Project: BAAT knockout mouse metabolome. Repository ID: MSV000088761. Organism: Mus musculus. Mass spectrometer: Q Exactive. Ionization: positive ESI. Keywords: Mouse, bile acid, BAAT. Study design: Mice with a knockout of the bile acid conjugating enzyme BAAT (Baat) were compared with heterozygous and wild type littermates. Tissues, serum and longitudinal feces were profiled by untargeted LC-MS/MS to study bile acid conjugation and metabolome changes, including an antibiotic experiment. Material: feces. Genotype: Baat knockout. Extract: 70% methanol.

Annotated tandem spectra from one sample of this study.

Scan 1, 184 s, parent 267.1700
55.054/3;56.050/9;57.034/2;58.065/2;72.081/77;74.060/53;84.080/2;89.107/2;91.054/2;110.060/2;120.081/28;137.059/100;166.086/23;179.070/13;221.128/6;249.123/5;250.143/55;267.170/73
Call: The ion is C14H23N2O3+. (p = 0.99).
Peak assignments: 56.050 = C3H6N+ | 72.081 = C4H10N+ loss of C10H13NO3 | 74.060 = C3H8NO+ loss of C11H15NO2 | 120.081 = C8H10N+ loss of C6H13NO3 | 137.059 = C8H9O2+ loss of C6H14N2O | 166.086 = C9H12NO2+ loss of C5H11NO | 179.070 = C10H11O3+ loss of C4H12N2 | 221.128 = C12H17N2O2+ loss of C2H6O | 250.143 = C14H20NO3+ loss of NH3 | 267.170 = C14H23N2O3+ (precursor)

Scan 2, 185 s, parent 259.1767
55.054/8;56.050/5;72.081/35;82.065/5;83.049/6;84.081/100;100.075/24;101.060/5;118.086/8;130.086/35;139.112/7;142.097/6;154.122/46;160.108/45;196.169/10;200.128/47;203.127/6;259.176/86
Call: Ion C11H23N4O3+, likely [M+H]+ of C11H22N4O3; structure open. (p = 0.96).
Peak assignments: 55.054 = C4H7+ | 56.050 = C3H6N+ | 72.081 = C4H10N+ loss of C7H13N3O3 | 82.065 = C5H8N+ loss of C6H15N3O3 | 83.049 = C5H7O+ loss of C6H16N4O2 | 84.081 = C5H10N+ loss of C6H13N3O3 | 100.075 = C5H10NO+ loss of C6H13N3O2 | 101.060 = C5H9O2+ loss of C6H14N4O | 118.086 = C5H12NO2+ loss of C6H11N3O | 130.086 = C6H12NO2+ loss of C5H11N3O | 139.112 = C9H15O+ loss of C2H8N4O2 | 142.097 = C6H12N3O+ loss of C5H11NO2 | 154.122 = C9H16NO+ loss of C2H7N3O2 | 160.108 = C6H14N3O2+ loss of C5H9NO | 200.128 = C10H18NO3+ loss of CH5N3 | 259.176 = C11H23N4O3+ (precursor)
Candidates for C11H22N4O3 [M+H]+, with the chance of each: 18% CC(C)C(NC(=O)CCCCNC(=N)N)C(=O)O (in silico) | 4% 5-[5-(diaminomethylideneamino)pentanoylamino]pentanoic acid, NC(N)=NCCCCC(=O)NCCCCC(=O)O | 78% something else

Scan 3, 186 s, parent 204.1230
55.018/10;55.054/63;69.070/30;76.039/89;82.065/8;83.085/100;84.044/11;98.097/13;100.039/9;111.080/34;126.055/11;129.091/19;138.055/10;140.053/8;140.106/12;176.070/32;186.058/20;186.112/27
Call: The ion is C9H18NO4+. (p = 1.00).
Peak assignments: 55.018 = C3H3O+ loss of C6H15NO3 | 55.054 = C4H7+ loss of C5H11NO4 | 69.070 = C5H9+ loss of C4H9NO4 | 76.039 = C2H6NO2+ loss of C7H12O2 | 82.065 = C5H8N+ loss of C4H10O4 | 83.085 = C6H11+ loss of C3H7NO4 | 84.044 = C4H6NO+ loss of C5H12O3 | 98.097 = C6H12N+ loss of C3H6O4 | 100.039 = C4H6NO2+ loss of C5H12O2 | 111.080 = C7H11O+ loss of C2H7NO3 | 126.055 = C6H8NO2+ loss of C3H10O2 | 129.091 = C7H13O2+ loss of C2H5NO2 | 138.055 = C7H8NO2+ loss of C2H10O2 | 140.106 = C8H14NO+ loss of CH2O2 + H2O | 186.112 = C9H16NO3+ loss of H2O

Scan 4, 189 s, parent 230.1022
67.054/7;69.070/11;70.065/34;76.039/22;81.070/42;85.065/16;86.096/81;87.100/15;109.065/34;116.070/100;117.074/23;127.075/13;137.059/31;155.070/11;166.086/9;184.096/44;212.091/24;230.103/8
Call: Ion C10H16NO5+, likely [M+H]+ of C10H15NO5; structure open. Class: Carboxylic acids and derivatives. (p = 0.95).
Peak assignments: 67.054 = C5H7+ loss of C5H9NO5 | 69.070 = C5H9+ loss of C5H7NO5 | 70.065 = C4H8N+ loss of C6H8O5 | 76.039 = C2H6NO2+ loss of C8H10O3 | 81.070 = C6H9+ loss of C4H7NO5 | 85.065 = C5H9O+ loss of C5H7NO4 | 86.096 = C5H12N+ loss of C5H4O5 | 109.065 = C7H9O+ loss of C3H7NO4 | 116.070 = C5H10NO2+ loss of C5H6O3 | 127.075 = C7H11O2+ loss of C3H5NO3 | 137.059 = C8H9O2+ loss of C2H7NO3 | 155.070 = C8H11O3+ loss of C2H5NO2 | 166.086 = C9H12NO2+ loss of CH2O2 + H2O | 184.096 = C9H14NO3+ loss of CH2O2 | 212.091 = C10H14NO4+ loss of H2O | 230.103 = C10H16NO5+ (precursor)

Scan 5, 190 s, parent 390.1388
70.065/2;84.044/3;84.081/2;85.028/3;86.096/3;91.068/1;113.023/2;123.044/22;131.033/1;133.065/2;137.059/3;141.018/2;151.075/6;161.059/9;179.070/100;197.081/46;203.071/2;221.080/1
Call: Ion C16H24NO10+, likely [M+NH4]+ of C16H20O10; structure open. (p = 0.99).
Peak assignments: 123.044 = C7H7O2+ | 151.075 = C9H11O2+ | 161.059 = C10H9O2+ | 179.070 = C10H11O3+ | 197.081 = C10H13O4+ loss of C6H11NO6

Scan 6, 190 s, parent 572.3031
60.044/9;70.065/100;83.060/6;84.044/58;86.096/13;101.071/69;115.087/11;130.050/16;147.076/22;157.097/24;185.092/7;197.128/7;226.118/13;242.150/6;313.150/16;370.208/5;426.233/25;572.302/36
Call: Ion C24H42N7O9+, likely [M+H]+ of C24H41N7O9; structure open. (p = 0.97).
Peak assignments: 60.044 = C2H6NO+ | 70.065 = C4H8N+ | 83.060 = C4H7N2+ | 84.044 = C4H6NO+ | 86.096 = C5H12N+ | 101.071 = C4H9N2O+ | 115.087 = C5H11N2O+ | 130.050 = C5H8NO3+ | 147.076 = C5H11N2O3+ | 157.097 = C7H13N2O2+ | 185.092 = C8H13N2O3+ | 197.128 = C10H17N2O2+ | 226.118 = C10H16N3O3+ | 242.150 = C11H20N3O3+ | 313.150 = C13H21N4O5+ | 426.233 = C19H32N5O6+ loss of C5H10N2O3 | 572.302 = C24H42N7O9+ (precursor)

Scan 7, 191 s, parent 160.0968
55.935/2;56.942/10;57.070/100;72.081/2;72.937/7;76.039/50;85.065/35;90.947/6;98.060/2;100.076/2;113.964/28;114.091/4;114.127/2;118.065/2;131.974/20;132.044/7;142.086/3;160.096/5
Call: Ion C7H14NO3+, likely [M+H]+ of C7H13NO3; structure open. Class: Carboxylic acids and derivatives. (p = 0.98).
Peak assignments: 57.070 = C4H9+ loss of C3H5NO3 | 76.039 = C2H6NO2+ loss of C5H8O | 85.065 = C5H9O+ loss of C2H5NO2 | 160.096 = C7H14NO3+ (precursor)
Candidates for C7H13NO3 [M+H]+, with the chance of each: 30% Gly-C5:0, CCCCC(=O)NCC(=O)O | 15% Isovalerylglycine, CC(C)CC(=O)NCC(=O)O | 5% 2-methylbutyrylglycine, CCC(C)C(=O)NCC(=O)O | 50% something else

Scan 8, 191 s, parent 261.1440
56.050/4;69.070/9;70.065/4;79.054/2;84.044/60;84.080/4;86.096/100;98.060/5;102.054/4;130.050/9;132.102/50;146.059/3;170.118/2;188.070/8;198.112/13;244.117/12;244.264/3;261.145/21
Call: [M+H]+ of gamma-Glutamylleucine (C11H20N2O5); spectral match. CC(C)CC(NC(=O)CCC(N)C(=O)O)C(=O)O No standard was run, so an isomer is possible.
Peak assignments: 56.050 = C3H6N+ | 84.044 = C4H6NO+ loss of C7H15NO4 | 86.096 = C5H12N+ loss of C6H9NO5 | 102.054 = C4H8NO2+ loss of C7H13NO3 | 130.050 = C5H8NO3+ loss of C6H13NO2 | 132.102 = C6H14NO2+ loss of C5H7NO3 | 170.118 = C9H16NO2+ loss of C2H5NO3 | 198.112 = C10H16NO3+ loss of CH5NO2 | 244.117 = C11H18NO5+ loss of NH3 | 261.145 = C11H21N2O5+ (precursor)

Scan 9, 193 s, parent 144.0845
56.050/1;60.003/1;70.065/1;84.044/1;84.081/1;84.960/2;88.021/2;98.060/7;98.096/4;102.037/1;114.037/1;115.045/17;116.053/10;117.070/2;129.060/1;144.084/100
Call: The ion is C7H14NS+. (p = 0.96).
Peak assignments: 56.050 = C3H6N+ loss of C4H8S | 70.065 = C4H8N+ loss of C3H6S | 84.081 = C5H10N+ loss of C2H4S | 88.021 = C3H6NS+ loss of C4H8 | 98.096 = C6H12N+ loss of CH2S | 102.037 = C4H8NS+ loss of C3H6 | 114.037 = C5H8NS+ loss of C2H6 | 116.053 = C5H10NS+ loss of C2H4 | 144.084 = C7H14NS+ (precursor)
Candidates, with the chance of each: 26% 2-sec-Butyl-4,5-dihydrothiazole, CCC(C)C1=NCCS1 as [M+H]+ | 7% 3,3-diethyl-2H-1,3-thiazol-3-ium, CC[N+]1(CC)C=CSC1 as [M]+ | 7% 3-ethyl-4,5-dimethyl-2H-1,3-thiazole, CCN1CSC(C)=C1C as [M+H]+ | 5% CCC1=[N+](CC)CCS1 as [M]+ (in silico) | 55% something else

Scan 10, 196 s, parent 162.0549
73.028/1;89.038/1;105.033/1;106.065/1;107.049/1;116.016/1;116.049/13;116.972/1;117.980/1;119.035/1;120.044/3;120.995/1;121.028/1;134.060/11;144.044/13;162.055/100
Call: The ion is C9H8NO2+. Class: Quinolines and derivatives. May be an in-source fragment. (p = 1.00).
Peak assignments: 73.028 = C3H5O2+ loss of C6H3N | 89.038 = C7H5+ loss of C2H3NO2 | 105.033 = C7H5O+ loss of C2H3NO | 106.065 = C7H8N+ loss of C2O2 | 107.049 = C7H7O+ loss of C2HNO | 116.049 = C8H6N+ loss of CH2O2 | 120.044 = C7H6NO+ loss of C2H2O | 121.028 = C7H5O2+ loss of C2H3N | 134.060 = C8H8NO+ loss of CO | 144.044 = C9H6NO+ loss of H2O | 162.055 = C9H8NO2+ (precursor)

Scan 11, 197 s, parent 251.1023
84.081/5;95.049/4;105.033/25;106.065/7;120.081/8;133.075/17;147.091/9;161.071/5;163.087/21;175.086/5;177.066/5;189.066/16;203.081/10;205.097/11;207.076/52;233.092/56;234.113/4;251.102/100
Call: The ion is C12H15N2O4+. (p = 1.00).
Peak assignments: 84.081 = C5H10N+ loss of C7H5NO4 | 95.049 = C6H7O+ loss of C6H8N2O3 | 105.033 = C7H5O+ loss of C5H10N2O3 | 106.065 = C7H8N+ loss of C5H7NO4 | 120.081 = C8H10N+ loss of C4H5NO4 | 133.075 = C8H9N2+ loss of C4H6O4 | 147.091 = C9H11N2+ loss of C3H4O4 | 161.071 = C9H9N2O+ loss of C3H6O3 | 163.087 = C9H11N2O+ loss of C3H4O3 | 175.086 = C10H11N2O+ loss of C2H4O3 | 177.066 = C9H9N2O2+ loss of C3H6O2 | 189.066 = C10H9N2O2+ loss of C2H6O2 | 203.081 = C11H11N2O2+ loss of CH4O2 | 205.097 = C11H13N2O2+ loss of CH2O2 | 207.076 = C10H11N2O3+ loss of C2H4O | 233.092 = C12H13N2O3+ loss of H2O | 251.102 = C12H15N2O4+ (precursor)

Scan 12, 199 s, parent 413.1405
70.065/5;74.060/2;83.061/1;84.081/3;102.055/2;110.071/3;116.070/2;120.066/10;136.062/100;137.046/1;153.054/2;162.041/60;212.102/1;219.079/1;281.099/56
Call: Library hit: N6-Threonylcarbamoyladenosine; C15H20N6O8; [M+H]+; CC(O)C(NC(=O)Nc1ncnc2c1ncn2C1OC(CO)C(O)C1O)C(=O)O.
Peak assignments: 74.060 = C3H8NO+ | 102.055 = C4H8NO2+ | 120.066 = C4H10NO3+ | 136.062 = C5H6N5+ protonated adenine | 162.041 = C6H4N5O+ | 281.099 = C10H13N6O4+ loss of C5H8O4

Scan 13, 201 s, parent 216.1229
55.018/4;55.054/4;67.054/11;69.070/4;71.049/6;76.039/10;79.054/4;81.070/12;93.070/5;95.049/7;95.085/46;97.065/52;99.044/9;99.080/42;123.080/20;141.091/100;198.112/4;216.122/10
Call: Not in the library, but it fragments like *N=CC(=O)O with * = one 8:1 acyl chain offset by +18.0106 = +H2O. That gives C10H18NO4+. The formula is firmer than the structure.
Peak assignments: 55.018 = C3H3O+ loss of C7H15NO3 | 55.054 = C4H7+ loss of C6H11NO4 | 67.054 = C5H7+ loss of C5H11NO4 | 71.049 = C4H7O+ loss of C6H11NO3 | 76.039 = C2H6NO2+ loss of C8H12O2 | 79.054 = C6H7+ loss of C4H11NO4 | 81.070 = C6H9+ loss of C4H9NO4 | 93.070 = C7H9+ loss of C3H9NO4 | 95.049 = C6H7O+ loss of C4H11NO3 | 95.085 = C7H11+ loss of C3H7NO4 | 97.065 = C6H9O+ loss of C4H9NO3 | 99.044 = C5H7O2+ loss of C5H11NO2 | 99.080 = C6H11O+ loss of C4H7NO3 | 123.080 = C8H11O+ loss of C2H7NO3 | 141.091 = C8H13O2+ loss of C2H5NO2 | 198.112 = C10H16NO3+ loss of H2O | 216.122 = C10H18NO4+ (precursor)

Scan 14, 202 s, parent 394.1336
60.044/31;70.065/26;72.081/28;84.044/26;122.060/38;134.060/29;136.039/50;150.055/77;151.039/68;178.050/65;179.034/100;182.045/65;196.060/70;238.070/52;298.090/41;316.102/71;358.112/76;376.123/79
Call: The ion is C15H24NO11+. (p = 1.00).
Peak assignments: 60.044 = C2H6NO+ | 70.065 = C4H8N+ | 72.081 = C4H10N+ | 84.044 = C4H6NO+ | 122.060 = C7H8NO+ | 134.060 = C8H8NO+ | 136.039 = C7H6NO2+ | 150.055 = C8H8NO2+ | 151.039 = C8H7O3+ | 178.050 = C9H8NO3+ | 179.034 = C9H7O4+ | 182.045 = C8H8NO4+ | 196.060 = C9H10NO4+ loss of C6H14O7 | 316.102 = C13H18NO8+ loss of C2H6O3 | 358.112 = C15H20NO9+ loss of 2 H2O | 376.123 = C15H22NO10+ loss of H2O

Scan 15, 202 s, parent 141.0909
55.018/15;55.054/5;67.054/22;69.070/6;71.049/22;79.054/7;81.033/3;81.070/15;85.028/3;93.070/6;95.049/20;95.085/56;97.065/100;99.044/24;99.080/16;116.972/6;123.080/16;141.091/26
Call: The ion is C8H13O2+. (p = 1.00) Possibly an in-source product of 13.
Peak assignments: 55.018 = C3H3O+ loss of C5H10O | 55.054 = C4H7+ loss of C4H6O2 | 67.054 = C5H7+ loss of C3H6O2 | 69.070 = C5H9+ loss of C3H4O2 | 71.049 = C4H7O+ loss of C4H6O | 79.054 = C6H7+ loss of C2H6O2 | 81.070 = C6H9+ loss of C2H4O2 | 93.070 = C7H9+ loss of CH4O2 | 95.049 = C6H7O+ loss of C2H6O | 95.085 = C7H11+ loss of CH2O2 | 97.065 = C6H9O+ loss of C2H4O | 99.044 = C5H7O2+ loss of C3H6 | 99.080 = C6H11O+ loss of C2H2O | 123.080 = C8H11O+ loss of H2O | 141.091 = C8H13O2+ (precursor)

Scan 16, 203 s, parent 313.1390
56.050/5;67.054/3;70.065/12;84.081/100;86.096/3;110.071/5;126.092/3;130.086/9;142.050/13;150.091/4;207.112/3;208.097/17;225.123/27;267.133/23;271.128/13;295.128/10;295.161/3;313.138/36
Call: Ion C14H21N2O6+, likely [M+H]+ of C14H20N2O6; structure open. (p = 0.90).
Peak assignments: 56.050 = C3H6N+ | 70.065 = C4H8N+ | 84.081 = C5H10N+ | 130.086 = C6H12NO2+ loss of C8H9NO4 | 142.050 = C6H8NO3+ loss of C8H13NO3 | 208.097 = C11H14NO3+ loss of C3H7NO3 | 225.123 = C11H17N2O3+ loss of C3H4O3 | 267.133 = C13H19N2O4+ loss of CH2O2 | 271.128 = C12H19N2O5+ loss of C2H2O | 295.128 = C14H19N2O5+ loss of H2O | 313.138 = C14H21N2O6+ (precursor)
Candidates for C14H20N2O6 [M+H]+, with the chance of each: 5% CC(=O)NC(CCCCNC=C1C(=O)CCOC1=O)C(=O)O (in silico) | 5% CC(=O)NC(CCCCn1cc(O)c(=O)cc1CO)C(=O)O (in silico) | 90% something else

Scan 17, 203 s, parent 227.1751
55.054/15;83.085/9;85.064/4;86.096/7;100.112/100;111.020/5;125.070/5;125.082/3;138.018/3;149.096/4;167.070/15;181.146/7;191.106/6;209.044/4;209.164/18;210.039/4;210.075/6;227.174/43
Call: The ion is C12H23N2O2+. (p = 0.99).
Peak assignments: 55.054 = C4H7+ loss of C8H16N2O2 | 83.085 = C6H11+ loss of C6H12N2O2 | 85.064 = C5H9O+ loss of C7H14N2O | 86.096 = C5H12N+ loss of C7H11NO2 | 100.112 = C6H14N+ loss of C6H9NO2 | 125.070 = C6H9N2O+ loss of C6H14O | 149.096 = C10H13O+ loss of C2H10N2O | 209.164 = C12H21N2O+ loss of H2O | 227.174 = C12H23N2O2+ (precursor)

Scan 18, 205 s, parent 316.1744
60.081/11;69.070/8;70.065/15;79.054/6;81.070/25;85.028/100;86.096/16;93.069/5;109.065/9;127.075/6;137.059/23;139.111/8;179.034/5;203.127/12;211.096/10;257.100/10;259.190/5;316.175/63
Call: Lipid: CAR 8:2;O2 (C15H25NO6, [M+H]+). Only the carbons, unsaturation and extra oxygens of the chain are known.
Peak assignments: 60.081 = C3H10N+ | 69.070 = C5H9+ | 70.065 = C4H8N+ | 79.054 = C6H7+ | 81.070 = C6H9+ | 85.028 = C4H5O2+ | 86.096 = C5H12N+ | 93.069 = C7H9+ | 109.065 = C7H9O+ | 127.075 = C7H11O2+ loss of C8H15NO4 | 137.059 = C8H9O2+ loss of C7H17NO4 | 139.111 = C9H15O+ loss of C6H11NO5 | 203.127 = C10H19O4+ loss of C5H7NO2 | 211.096 = C11H15O4+ loss of C4H11NO2 | 316.175 = C15H26NO6+ (precursor)

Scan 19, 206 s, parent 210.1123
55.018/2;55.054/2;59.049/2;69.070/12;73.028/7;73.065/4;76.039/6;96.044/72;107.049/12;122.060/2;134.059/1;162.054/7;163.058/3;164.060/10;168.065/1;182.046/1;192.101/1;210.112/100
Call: Tentative composition C11H16NO3+. (p = 0.76).
Peak assignments: 69.070 = C5H9+ loss of C6H7NO3 | 73.028 = C3H5O2+ loss of C8H11NO | 73.065 = C4H9O+ loss of C7H7NO2 | 76.039 = C2H6NO2+ loss of C9H10O | 96.044 = C5H6NO+ loss of C6H10O2 | 107.049 = C7H7O+ loss of C4H9NO2 | 162.054 = C9H8NO2+ loss of C2H8O | 210.112 = C11H16NO3+ (precursor)
Candidates for C11H15NO3 [M+H]+, with the chance of each: 14% 2-(3-hydroxypyridin-1-ium-1-yl)-4-methylpentanoate, CC(C)CC(C(=O)[O-])[n+]1cccc(O)c1 | 86% something else

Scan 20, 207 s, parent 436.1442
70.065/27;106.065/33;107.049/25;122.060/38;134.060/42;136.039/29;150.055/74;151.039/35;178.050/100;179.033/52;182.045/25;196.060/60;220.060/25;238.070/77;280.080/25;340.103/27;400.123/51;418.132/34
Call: The ion is C17H26NO12+. (p = 1.00).
Peak assignments: 70.065 = C4H8N+ | 106.065 = C7H8N+ | 107.049 = C7H7O+ | 122.060 = C7H8NO+ | 134.060 = C8H8NO+ | 136.039 = C7H6NO2+ | 150.055 = C8H8NO2+ | 151.039 = C8H7O3+ | 178.050 = C9H8NO3+ | 179.033 = C9H7O4+ | 182.045 = C8H8NO4+ | 196.060 = C9H10NO4+ | 220.060 = C11H10NO4+ | 238.070 = C11H12NO5+ loss of C6H14O7 | 340.103 = C15H18NO8+ loss of C2H8O4 | 400.123 = C17H22NO10+ loss of 2 H2O | 418.132 = C17H24NO11+ loss of H2O

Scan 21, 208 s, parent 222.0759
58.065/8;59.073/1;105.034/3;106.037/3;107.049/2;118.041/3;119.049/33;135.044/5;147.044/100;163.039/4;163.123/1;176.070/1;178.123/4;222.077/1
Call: The ion is C11H12NO4+. (p = 1.00).
Peak assignments: 58.065 = C3H8N+ loss of C8H4O4 | 119.049 = C8H7O+ loss of C3H5NO3 | 135.044 = C8H7O2+ loss of C3H5NO2 | 147.044 = C9H7O2+ loss of C2H5NO2 | 222.077 = C11H12NO4+ (precursor)

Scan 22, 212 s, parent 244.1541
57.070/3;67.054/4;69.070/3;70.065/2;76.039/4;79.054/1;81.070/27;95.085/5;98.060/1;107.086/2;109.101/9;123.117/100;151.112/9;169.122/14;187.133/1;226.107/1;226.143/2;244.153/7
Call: The ion is C12H22NO4+. (p = 0.99).
Peak assignments: 76.039 = C2H6NO2+ loss of C10H16O2 | 81.070 = C6H9+ loss of C6H13NO4 | 95.085 = C7H11+ loss of C5H11NO4 | 109.101 = C8H13+ loss of C4H9NO4 | 123.117 = C9H15+ loss of C3H7NO4 | 151.112 = C10H15O+ loss of C2H7NO3 | 169.122 = C10H17O2+ loss of C2H5NO2 | 244.153 = C12H22NO4+ (precursor)

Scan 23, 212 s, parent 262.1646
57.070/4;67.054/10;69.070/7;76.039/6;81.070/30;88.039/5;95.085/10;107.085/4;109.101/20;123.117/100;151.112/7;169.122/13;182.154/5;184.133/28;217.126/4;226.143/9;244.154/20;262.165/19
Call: The ion is C12H24NO5+. (p = 1.00).
Peak assignments: 67.054 = C5H7+ loss of C7H17NO5 | 69.070 = C5H9+ loss of C7H15NO5 | 76.039 = C2H6NO2+ loss of C10H18O3 | 81.070 = C6H9+ loss of C6H15NO5 | 88.039 = C3H6NO2+ loss of C9H18O3 | 95.085 = C7H11+ loss of C5H13NO5 | 107.085 = C8H11+ loss of C4H13NO5 | 109.101 = C8H13+ loss of C4H11NO5 | 123.117 = C9H15+ loss of C3H9NO5 | 151.112 = C10H15O+ loss of C2H9NO4 | 169.122 = C10H17O2+ loss of C2H7NO3 | 182.154 = C11H20NO+ loss of CH4O4 | 184.133 = C10H18NO2+ loss of C2H6O3 | 226.143 = C12H20NO3+ loss of 2 H2O | 244.154 = C12H22NO4+ loss of H2O | 262.165 = C12H24NO5+ (precursor)

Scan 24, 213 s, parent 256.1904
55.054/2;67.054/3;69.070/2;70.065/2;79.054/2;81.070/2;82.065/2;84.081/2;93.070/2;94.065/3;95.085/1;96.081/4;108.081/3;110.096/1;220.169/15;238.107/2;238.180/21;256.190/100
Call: The ion is C14H26NO3+. (p = 1.00).
Peak assignments: 55.054 = C4H7+ | 67.054 = C5H7+ loss of C9H19NO3 | 69.070 = C5H9+ loss of C9H17NO3 | 70.065 = C4H8N+ loss of C10H18O3 | 79.054 = C6H7+ loss of C8H19NO3 | 81.070 = C6H9+ loss of C8H17NO3 | 82.065 = C5H8N+ loss of C9H18O3 | 84.081 = C5H10N+ loss of C9H16O3 | 93.070 = C7H9+ loss of C7H17NO3 | 94.065 = C6H8N+ loss of C8H18O3 | 95.085 = C7H11+ loss of C7H15NO3 | 96.081 = C6H10N+ loss of C8H16O3 | 108.081 = C7H10N+ loss of C7H16O3 | 110.096 = C7H12N+ loss of C7H14O3 | 220.169 = C14H22NO+ loss of 2 H2O | 238.180 = C14H24NO2+ loss of H2O | 256.190 = C14H26NO3+ (precursor)

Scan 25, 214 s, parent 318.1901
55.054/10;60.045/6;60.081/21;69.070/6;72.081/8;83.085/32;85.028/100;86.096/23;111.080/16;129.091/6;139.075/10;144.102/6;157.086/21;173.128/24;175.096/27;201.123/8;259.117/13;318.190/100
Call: Lipid: CAR 8:1;O2 (C15H27NO6, [M+H]+).
Peak assignments: 55.054 = C4H7+ | 60.045 = C2H6NO+ | 60.081 = C3H10N+ | 69.070 = C5H9+ | 72.081 = C4H10N+ | 83.085 = C6H11+ | 85.028 = C4H5O2+ | 86.096 = C5H12N+ | 111.080 = C7H11O+ | 129.091 = C7H13O2+ loss of C8H15NO4 | 139.075 = C8H11O2+ loss of C7H17NO4 | 144.102 = C7H14NO2+ loss of C8H14O4 | 157.086 = C8H13O3+ loss of C7H15NO3 | 175.096 = C8H15O4+ loss of C7H13NO2 | 259.117 = C12H19O6+ loss of C3H9N | 318.190 = C15H28NO6+ (precursor)

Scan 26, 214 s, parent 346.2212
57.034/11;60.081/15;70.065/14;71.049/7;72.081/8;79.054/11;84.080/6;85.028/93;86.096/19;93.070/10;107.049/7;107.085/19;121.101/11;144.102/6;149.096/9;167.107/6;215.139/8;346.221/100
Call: Fragments are those of a acylcarnitine. Mass fits CAR 10:1;O2, C17H31NO6, as [M+H]+. Only the carbons, unsaturation and extra oxygens of the chain are known.
Peak assignments: 57.034 = C3H5O+ | 60.081 = C3H10N+ | 70.065 = C4H8N+ | 71.049 = C4H7O+ | 72.081 = C4H10N+ | 79.054 = C6H7+ | 84.080 = C5H10N+ | 85.028 = C4H5O2+ | 86.096 = C5H12N+ | 93.070 = C7H9+ | 107.049 = C7H7O+ | 107.085 = C8H11+ | 121.101 = C9H13+ | 144.102 = C7H14NO2+ | 149.096 = C10H13O+ loss of C7H19NO5 | 167.107 = C10H15O2+ loss of C7H17NO4 | 346.221 = C17H32NO6+ (precursor)

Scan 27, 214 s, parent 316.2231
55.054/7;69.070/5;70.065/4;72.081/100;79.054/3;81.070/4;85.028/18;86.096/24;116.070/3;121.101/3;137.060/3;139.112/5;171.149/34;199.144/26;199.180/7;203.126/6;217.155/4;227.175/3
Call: Ion C15H30N3O4+, likely [M+H]+ of C15H29N3O4; structure open. (p = 0.96).
Peak assignments: 55.054 = C4H7+ | 69.070 = C5H9+ | 70.065 = C4H8N+ | 72.081 = C4H10N+ | 85.028 = C4H5O2+ | 86.096 = C5H12N+ | 139.112 = C9H15O+ loss of C6H15N3O3 | 171.149 = C9H19N2O+ loss of C6H11NO3 | 199.144 = C10H19N2O2+ loss of C5H11NO2 | 199.180 = C11H23N2O+ loss of C4H7NO3 | 217.155 = C10H21N2O3+ loss of C5H9NO

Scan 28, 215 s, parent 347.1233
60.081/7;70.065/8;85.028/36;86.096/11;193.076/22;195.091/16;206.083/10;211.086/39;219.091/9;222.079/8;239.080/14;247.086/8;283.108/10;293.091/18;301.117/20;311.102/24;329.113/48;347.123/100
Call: Ion C17H19N2O6+, likely [M+H]+ of C17H18N2O6; structure open. (p = 0.88).
Peak assignments: 60.081 = C3H10N+ | 70.065 = C4H8N+ | 85.028 = C4H5O2+ | 86.096 = C5H12N+ | 193.076 = C13H9N2+ loss of C4H10O6 | 195.091 = C13H11N2+ loss of C4H8O6 | 206.083 = C14H10N2+• | 211.086 = C13H11N2O+ loss of C4H8O5 | 219.091 = C15H11N2+ loss of C2H8O6 | 222.079 = C14H10N2O+• | 239.080 = C14H11N2O2+ loss of C3H8O4 | 247.086 = C16H11N2O+ loss of CH8O5 | 283.108 = C16H15N2O3+ loss of CH2O2 + H2O | 293.091 = C17H13N2O3+ loss of 3 H2O | 301.117 = C16H17N2O4+ loss of CH2O2 | 311.102 = C17H15N2O4+ loss of 2 H2O | 329.113 = C17H17N2O5+ loss of H2O | 347.123 = C17H19N2O6+ (precursor)
Candidates for C17H18N2O6 [M+H]+, with the chance of each: 18% O=C(O)c1cc2c([nH]c3ccccc32)c(C(O)CC(O)C(O)CO)n1 (in silico) | 82% something else

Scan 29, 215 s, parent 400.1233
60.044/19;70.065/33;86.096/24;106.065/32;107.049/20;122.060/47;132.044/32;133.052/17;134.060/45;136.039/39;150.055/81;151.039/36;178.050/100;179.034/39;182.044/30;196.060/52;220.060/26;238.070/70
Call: The ion is C17H22NO10+. (p = 1.00).
Peak assignments: 60.044 = C2H6NO+ | 70.065 = C4H8N+ | 86.096 = C5H12N+ | 106.065 = C7H8N+ | 107.049 = C7H7O+ | 122.060 = C7H8NO+ | 132.044 = C8H6NO+ | 133.052 = C8H7NO+• | 134.060 = C8H8NO+ | 136.039 = C7H6NO2+ | 150.055 = C8H8NO2+ | 151.039 = C8H7O3+ | 178.050 = C9H8NO3+ | 179.034 = C9H7O4+ | 182.044 = C8H8NO4+ | 196.060 = C9H10NO4+ | 220.060 = C11H10NO4+ loss of C6H12O6 | 238.070 = C11H12NO5+ loss of C6H10O5
